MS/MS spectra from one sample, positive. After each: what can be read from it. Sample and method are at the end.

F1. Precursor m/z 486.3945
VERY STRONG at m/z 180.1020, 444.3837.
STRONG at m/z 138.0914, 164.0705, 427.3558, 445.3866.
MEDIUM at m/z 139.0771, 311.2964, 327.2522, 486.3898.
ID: The ion is C31H52NO3+. Retention time: 6.3 min.

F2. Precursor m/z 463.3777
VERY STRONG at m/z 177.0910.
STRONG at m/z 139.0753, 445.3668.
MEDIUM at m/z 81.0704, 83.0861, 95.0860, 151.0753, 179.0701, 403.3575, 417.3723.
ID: The ion is C29H51O4+. Retention time: 6.4 min.

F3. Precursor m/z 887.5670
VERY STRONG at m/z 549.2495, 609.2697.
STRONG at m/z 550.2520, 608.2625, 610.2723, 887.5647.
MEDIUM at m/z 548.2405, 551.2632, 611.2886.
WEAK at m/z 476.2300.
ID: C55H75N4O6+; most likely C55H74N4O6 as [M+H]+. No structure assigned. Retention time: 6.6 min.
Chance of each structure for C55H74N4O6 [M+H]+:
  Bacteriochlorophyll B, CC=C1c2cc3[nH]c4c(c3C)C(=O)C(C(=O)OC)c4c3nc(cc4[nH]c(cc(n2)C1C)c(C(C)=O)c4C)C(C)C3CCC(=O)OCC=C(C)CCCC(C)CCCC(C)CCCC(C)C (19%)
  C=Cc1c2[nH]c(c1C)C=C1NC(=C3c4[nH]c(c(C)c4C(=O)C3C(=O)OC)C=c3[nH]c(c(C=O)c3CC)=C2)C(CCC(=O)OCC=C(C)CCCC(C)CCCC(C)CCCC(C)C)C1C (6%)
  C=CC1=C(C)C2=NC1=CC1=NC(=CC3=C(C)C4=C(O)C(C(=O)OC)C(=C5NC(=C2)C(C)C5CCC(=O)OCC=C(C)CCCC(C)CCCC(C)CCCC(C)C)C4=N3)C(CC)=C1OC (4%)
  something else (71%)

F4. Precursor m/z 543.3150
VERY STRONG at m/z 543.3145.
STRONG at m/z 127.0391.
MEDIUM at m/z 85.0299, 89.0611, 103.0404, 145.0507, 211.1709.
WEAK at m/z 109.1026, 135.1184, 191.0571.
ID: Unknown. Retention time: 3.5 min.

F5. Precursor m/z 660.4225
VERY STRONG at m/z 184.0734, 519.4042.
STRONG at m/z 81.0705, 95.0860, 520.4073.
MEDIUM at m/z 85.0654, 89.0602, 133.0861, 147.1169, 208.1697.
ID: The ion is C32H64NNaO9P+. This ion alone may not settle the call. Retention time: 5.6 min.

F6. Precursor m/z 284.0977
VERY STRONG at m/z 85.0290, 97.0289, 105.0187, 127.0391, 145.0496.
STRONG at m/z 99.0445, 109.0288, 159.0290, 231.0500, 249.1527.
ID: C9H18NO9+; most likely C9H14O9 as [M+NH4]+. No structure assigned. Retention time: 3.6 min.
Chance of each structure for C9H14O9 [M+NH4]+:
  O=C(O)CC(=O)OCC1OC(O)C(O)C(O)C1O (38%)
  something else (62%)

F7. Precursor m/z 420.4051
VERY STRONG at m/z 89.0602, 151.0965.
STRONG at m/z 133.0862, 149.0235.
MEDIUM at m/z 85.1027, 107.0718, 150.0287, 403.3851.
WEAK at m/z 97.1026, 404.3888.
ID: C24H54NO4+; most likely C24H50O4 as [M+NH4]+. No structure assigned. Retention time: 6.3 min.
Chance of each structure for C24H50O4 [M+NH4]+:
  2-[2-(2-octadecoxyethoxy)ethoxy]ethanol, CCCCCCCCCCCCCCCCCCOCCOCCOCCO (43%)
  CC(C)CCCCCCCCCCCCCCCOCCOCCOCCO (in silico) (8%)
  something else (49%)

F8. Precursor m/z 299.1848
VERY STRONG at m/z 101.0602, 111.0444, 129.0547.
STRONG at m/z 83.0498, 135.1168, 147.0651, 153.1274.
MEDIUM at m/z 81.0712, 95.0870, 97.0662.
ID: The ion is C16H27O5+. Retention time: 4.3 min.

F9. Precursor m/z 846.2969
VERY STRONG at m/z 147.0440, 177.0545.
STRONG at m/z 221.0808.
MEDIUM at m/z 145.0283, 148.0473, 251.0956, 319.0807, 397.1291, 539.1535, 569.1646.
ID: The ion is C44H48NO16+. This ion alone may not settle the call. Retention time: 4.1 min.

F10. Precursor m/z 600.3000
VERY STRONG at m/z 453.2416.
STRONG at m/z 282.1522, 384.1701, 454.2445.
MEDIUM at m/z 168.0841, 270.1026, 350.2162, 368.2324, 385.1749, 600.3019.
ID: No annotation. Retention time: 3.9 min.

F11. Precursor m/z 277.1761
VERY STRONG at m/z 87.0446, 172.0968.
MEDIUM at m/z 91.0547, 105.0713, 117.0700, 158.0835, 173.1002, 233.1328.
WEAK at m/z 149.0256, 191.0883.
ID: The ion is C12H25N2O5+. Retention time: 4.0 min.

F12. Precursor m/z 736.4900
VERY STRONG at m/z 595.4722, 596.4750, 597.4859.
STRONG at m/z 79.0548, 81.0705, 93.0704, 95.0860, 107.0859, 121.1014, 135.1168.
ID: PE 36:6, C41H70NO8P, [M+H]+; phosphatidylethanolamine by its class-specific fragments. Retention time: 7.7 min.

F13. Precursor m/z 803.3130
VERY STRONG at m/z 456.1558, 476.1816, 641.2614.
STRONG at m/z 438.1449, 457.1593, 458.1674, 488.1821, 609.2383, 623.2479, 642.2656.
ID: C41H47N4O13+; most likely C41H46N4O13 as [M+H]+. No structure assigned. Retention time: 4.1 min.

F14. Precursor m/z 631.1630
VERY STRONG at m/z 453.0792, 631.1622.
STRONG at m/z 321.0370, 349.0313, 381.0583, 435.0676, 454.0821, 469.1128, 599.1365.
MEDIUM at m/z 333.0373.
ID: C28H32NaO15+; most likely C28H32O15 as [M+Na]+. No structure assigned. Retention time: 3.2 min.

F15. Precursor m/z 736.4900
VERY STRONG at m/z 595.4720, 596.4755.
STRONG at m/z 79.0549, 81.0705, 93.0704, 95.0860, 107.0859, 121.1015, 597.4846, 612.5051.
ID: [M+H]+ of PE 36:6, C41H70NO8P (rule-based lipid annotation). Retention time: 5.9 min.

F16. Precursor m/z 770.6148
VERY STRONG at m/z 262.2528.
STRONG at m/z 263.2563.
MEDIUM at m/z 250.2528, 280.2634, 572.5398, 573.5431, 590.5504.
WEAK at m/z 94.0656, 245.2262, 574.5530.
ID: Lipid HexCer 38:2;O3 (C44H83NO9, [M+H]+); chains and positions are not fixed. Retention time: 7.5 min.

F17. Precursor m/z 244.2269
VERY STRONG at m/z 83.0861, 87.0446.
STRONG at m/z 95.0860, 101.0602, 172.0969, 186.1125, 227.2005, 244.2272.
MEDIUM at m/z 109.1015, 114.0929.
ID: The ion is C14H30NO2+. Retention time: 5.0 min.

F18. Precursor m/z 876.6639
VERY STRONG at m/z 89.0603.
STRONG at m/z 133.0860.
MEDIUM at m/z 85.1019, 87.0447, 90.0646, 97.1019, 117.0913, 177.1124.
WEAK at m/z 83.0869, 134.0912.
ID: C44H94NO15+; most likely C44H90O15 as [M+NH4]+. No structure assigned. Retention time: 5.9 min.
Chance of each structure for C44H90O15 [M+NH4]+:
  CCCCCCCCCCCCCCCCOCCOCCOCCOCCOCCOCCOCCOCCOCCOCCOCCOCCOCCOCCO (43%)
  something else (57%)

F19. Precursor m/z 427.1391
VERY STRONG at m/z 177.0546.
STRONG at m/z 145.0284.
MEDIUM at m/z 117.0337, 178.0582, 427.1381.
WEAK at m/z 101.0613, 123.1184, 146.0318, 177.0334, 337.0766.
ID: The ion is C23H23O8+. This ion alone may not settle the call. Retention time: 4.0 min.

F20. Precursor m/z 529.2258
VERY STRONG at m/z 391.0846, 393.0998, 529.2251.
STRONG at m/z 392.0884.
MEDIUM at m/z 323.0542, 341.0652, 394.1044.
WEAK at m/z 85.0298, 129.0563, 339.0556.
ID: C23H38NaO12+; most likely C23H38O12 as [M+Na]+. No structure assigned. This ion alone may not settle the call. Retention time: 3.4 min.

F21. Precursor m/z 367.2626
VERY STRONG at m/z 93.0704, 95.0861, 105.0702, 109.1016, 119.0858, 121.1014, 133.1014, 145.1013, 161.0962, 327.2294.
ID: The ion is C25H35O2+. Retention time: 5.5 min.
Chance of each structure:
  CC(C=O)=CC=CC=C(C)C=CC=C(C)C=CC1C(C)=CC(O)CC1(C)C as [M+H]+ (19%)
  CC(C=O)=CC=CC=C(C)C=CC=C(C)C=CC1(O)C(C)(C)CCCC1(C)O as [M+H-H2O]+ (8%)
  something else (73%)

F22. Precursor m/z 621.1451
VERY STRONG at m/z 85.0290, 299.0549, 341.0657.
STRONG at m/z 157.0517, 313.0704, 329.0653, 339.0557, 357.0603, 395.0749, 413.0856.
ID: C28H29O16+; most likely C28H28O16 as [M+H]+. No structure assigned. Retention time: 3.2 min.

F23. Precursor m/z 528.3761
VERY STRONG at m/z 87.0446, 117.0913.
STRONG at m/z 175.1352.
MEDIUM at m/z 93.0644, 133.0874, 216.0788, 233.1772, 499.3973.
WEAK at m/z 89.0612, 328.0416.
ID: The ion is C25H54NO10+. Retention time: 4.6 min.

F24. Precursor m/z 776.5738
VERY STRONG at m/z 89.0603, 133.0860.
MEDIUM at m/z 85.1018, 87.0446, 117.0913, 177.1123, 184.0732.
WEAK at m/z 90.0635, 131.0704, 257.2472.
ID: C38H82NO14+; most likely C38H78O14 as [M+NH4]+. No structure assigned. Retention time: 5.5 min.
Chance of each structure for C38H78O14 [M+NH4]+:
  CCCCCCCCCCCCOCCOCCOCCOCCOCCOCCOCCOCCOCCOCCOCCOCCOCCO (30%)
  something else (70%)

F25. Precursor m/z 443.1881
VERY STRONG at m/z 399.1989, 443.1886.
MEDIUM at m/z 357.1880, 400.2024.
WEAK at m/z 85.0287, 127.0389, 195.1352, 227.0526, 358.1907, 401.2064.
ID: C19H32NaO10+; most likely C19H32O10 as [M+Na]+. No structure assigned. Retention time: 3.4 min.

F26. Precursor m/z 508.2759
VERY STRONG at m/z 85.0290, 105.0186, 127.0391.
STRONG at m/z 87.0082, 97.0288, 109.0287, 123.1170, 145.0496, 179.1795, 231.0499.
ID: C23H42NO11+; most likely C23H38O11 as [M+NH4]+. No structure assigned. Retention time: 3.7 min.

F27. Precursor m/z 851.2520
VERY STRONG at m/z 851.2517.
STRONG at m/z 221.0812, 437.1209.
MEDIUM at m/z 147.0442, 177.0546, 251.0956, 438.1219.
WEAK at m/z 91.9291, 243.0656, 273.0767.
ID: The ion is C44H44NaO16+. This ion alone may not settle the call. Retention time: 4.1 min.

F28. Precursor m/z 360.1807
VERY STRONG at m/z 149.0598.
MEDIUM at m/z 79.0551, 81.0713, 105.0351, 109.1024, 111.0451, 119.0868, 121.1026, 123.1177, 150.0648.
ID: The ion is C20H26NO5+. Retention time: 5.0 min.

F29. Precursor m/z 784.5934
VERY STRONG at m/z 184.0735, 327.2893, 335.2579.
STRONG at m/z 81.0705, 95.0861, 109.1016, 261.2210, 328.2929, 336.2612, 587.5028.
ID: MGDG 17:0_18:3, C44H78O10, [M+NH4]+; monogalactosyldiacylglycerol by its class-specific fragments. Chain lengths come from the fragments; sn-positions and double-bond positions are open. Retention time: 7.1 min.

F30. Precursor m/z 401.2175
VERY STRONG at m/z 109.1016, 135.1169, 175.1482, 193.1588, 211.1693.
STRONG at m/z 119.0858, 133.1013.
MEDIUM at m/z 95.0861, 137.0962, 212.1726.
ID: C20H33O8+; most likely C20H32O8 as [M+H]+. No structure assigned. Retention time: 3.2 min.

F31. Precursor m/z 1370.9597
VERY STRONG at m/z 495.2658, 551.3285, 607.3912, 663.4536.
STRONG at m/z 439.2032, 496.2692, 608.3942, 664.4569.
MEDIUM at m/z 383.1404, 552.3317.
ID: Unknown. Retention time: 6.0 min.

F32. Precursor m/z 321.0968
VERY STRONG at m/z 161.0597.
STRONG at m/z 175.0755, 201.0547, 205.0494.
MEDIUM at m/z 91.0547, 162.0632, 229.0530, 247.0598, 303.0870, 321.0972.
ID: The ion is C16H17O7+. Retention time: 3.9 min.

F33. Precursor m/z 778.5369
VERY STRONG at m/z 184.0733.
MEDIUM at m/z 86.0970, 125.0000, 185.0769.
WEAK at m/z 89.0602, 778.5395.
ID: [M+H]+ of PC 36:6, C44H76NO8P (rule-based lipid annotation). Retention time: 5.8 min.

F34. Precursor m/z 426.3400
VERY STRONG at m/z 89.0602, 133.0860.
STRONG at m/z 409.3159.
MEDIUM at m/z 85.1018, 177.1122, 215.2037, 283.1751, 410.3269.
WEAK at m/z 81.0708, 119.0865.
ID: C21H48NO7+; most likely C21H44O7 as [M+NH4]+. No structure assigned. Retention time: 5.1 min.
Chance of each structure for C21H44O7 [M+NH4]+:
  CCCCCCCCCOCCOCCOCCOCCOCCOCCO (49%)
  something else (51%)

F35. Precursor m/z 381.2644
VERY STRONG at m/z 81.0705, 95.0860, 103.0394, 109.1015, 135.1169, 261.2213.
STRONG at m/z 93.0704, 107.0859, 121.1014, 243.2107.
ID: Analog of MG 18:3; mass difference +27.9949, +CO. 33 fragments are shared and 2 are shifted. That gives C22H36O5 ([M+H]+). The formula is firmer than the structure. Retention time: 5.3 min.

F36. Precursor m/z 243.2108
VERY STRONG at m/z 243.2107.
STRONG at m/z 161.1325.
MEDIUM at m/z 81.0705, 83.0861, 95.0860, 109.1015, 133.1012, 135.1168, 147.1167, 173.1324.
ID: The ion is C18H27+. Retention time: 5.1 min.

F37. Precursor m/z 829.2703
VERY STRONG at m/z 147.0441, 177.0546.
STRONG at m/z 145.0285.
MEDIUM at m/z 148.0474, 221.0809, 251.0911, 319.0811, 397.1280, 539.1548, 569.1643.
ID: The ion is C44H45O16+. Retention time: 4.1 min.

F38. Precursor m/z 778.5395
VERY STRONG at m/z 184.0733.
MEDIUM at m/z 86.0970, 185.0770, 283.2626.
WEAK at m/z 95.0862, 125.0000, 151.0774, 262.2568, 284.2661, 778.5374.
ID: Level 3: PC 36:6 | C44H76NO8P | [M+H]+. Retention time: 6.6 min.

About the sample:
Species: Zea mays
MS platform: Q-Exactive
Study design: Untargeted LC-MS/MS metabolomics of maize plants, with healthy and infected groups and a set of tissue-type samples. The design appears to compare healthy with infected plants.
Method: Q-Exactive LC-MS/MS
Health: infected
Dataset: 3D-Maize I
Tags: Maize, Metabolomics, LC-MS/MS
